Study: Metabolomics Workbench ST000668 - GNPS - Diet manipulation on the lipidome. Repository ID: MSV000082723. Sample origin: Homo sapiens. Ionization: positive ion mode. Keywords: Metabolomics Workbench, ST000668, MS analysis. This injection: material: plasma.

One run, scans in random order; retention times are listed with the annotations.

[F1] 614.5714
221.1154 | 26 / 259.1677 | 36 / 313.2728 | 478 "C19H37O3+" / 327.2880 | 66 "C20H39O3+" / 341.3042 | 485 "C21H41O3+" / 391.2820 | 45 / 436.3413 | 49 / 529.4589 | 133 / 579.5316 | 1000 "C37H71O4+ (H2O + NH3 lost)" / 597.5430 | 52 "C37H73O5+ (NH3 lost)" / 614.5671 | 272 "precursor"
Annotation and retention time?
Lipid: DG 16:0_18:0 (C37H72O5, [M+NH4]+). The spectrum gives chain length, not branching or attachment site. Elutes at 8.4 min.

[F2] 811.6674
184.0728 | 1000 "C5H15NO4P+" / 185.0754 | 75 / 796.6162 | 510 / 809.0082 | 30
What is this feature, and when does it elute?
Level 3: SM 42:3;O2 | C47H91N2O6P | [M+H]+. Elutes at 7.4 min.

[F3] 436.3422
57.0721 | 22 / 71.0872 | 28 / 149.0223 | 1000 "C8H5O3+" / 167.0322 | 207 "C8H7O4+" / 191.0694 | 81 "C11H11O3+" / 209.0787 | 84 "C11H13O4+" / 216.9715 | 26 / 261.1417 | 25 / 279.1573 | 106 "C16H23O4+ (C10H23N lost)" / 391.2823 | 421 "C24H39O4+ (C2H7N lost)" / 419.3156 | 51 "C26H43O4+ (NH3 lost)" / 436.3399 | 517 "precursor"
Annotation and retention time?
Ion C26H46NO4+, likely [M+NH4]+ of C26H42O4; structure open. Class: Benzene and substituted derivatives. Confidence 0.93. Elutes at 7.8 min.

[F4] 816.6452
184.0728 | 623 "C5H15NO4P+" / 185.0759 | 71 / 758.5667 | 68 "C42H81NO8P+ (C4H10 lost)" / 802.6851 | 1000 / 809.6480 | 37
Which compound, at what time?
PC 38:1, C46H90NO8P, [M+H]+; phosphatidylcholine by its class-specific fragments. Sum composition; the individual chains are not resolved. Elutes at 8.3 min.

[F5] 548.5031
107.0498 | 73 "C7H7O+" / 149.0594 | 425 "C9H9O2+" / 163.1117 | 69 "C11H15O+" / 167.0701 | 221 "C9H11O3+" / 205.1217 | 32 / 219.1738 | 28 / 419.3508 | 808 "C27H47O3+ (C8H19N lost)" / 449.3345 | 53 / 475.4132 | 1000 "C31H55O3+ (C4H11N lost)" / 478.3864 | 50 / 531.4740 | 113 "C35H63O3+ (NH3 lost)" / 548.5020 | 641 "precursor"
Which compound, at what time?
Ion formula C35H66NO3+; adduct and structure open. Class: Fatty Acyls. Confidence 1.00. Elutes at 8.3 min.

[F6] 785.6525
184.0728 | 397 "C5H15NO4P+" / 762.5968 | 39 / 773.6483 | 340 / 785.6470 | 1000 "precursor"
Which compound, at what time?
sphingomyelin; SM 40:2;O2; C45H89N2O6P; [M+H]+. Sum composition; the individual chains are not resolved. Elutes at 7.7 min.

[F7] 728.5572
184.0725 | 9 / 294.3140 | 14 / 307.2982 | 17 / 337.2732 | 452 "C21H37O3+" / 339.2881 | 30 "C21H39O3+" / 390.2763 | 15 / 392.2914 | 207 / 460.2803 | 27 "C23H43NO6P+" / 579.5332 | 369 "C37H71O4+ (C4H8NO3P lost)" / 587.5376 | 123 "C39H71O3+ (C2H8NO4P lost)" / 710.5459 | 13 / 720.5530 | 127 / 728.5566 | 1000 "precursor"
Identity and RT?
[M+H]+ of PE O-36:3, C41H78NO7P. Confidence 0.96. Elutes at 7.4 min.
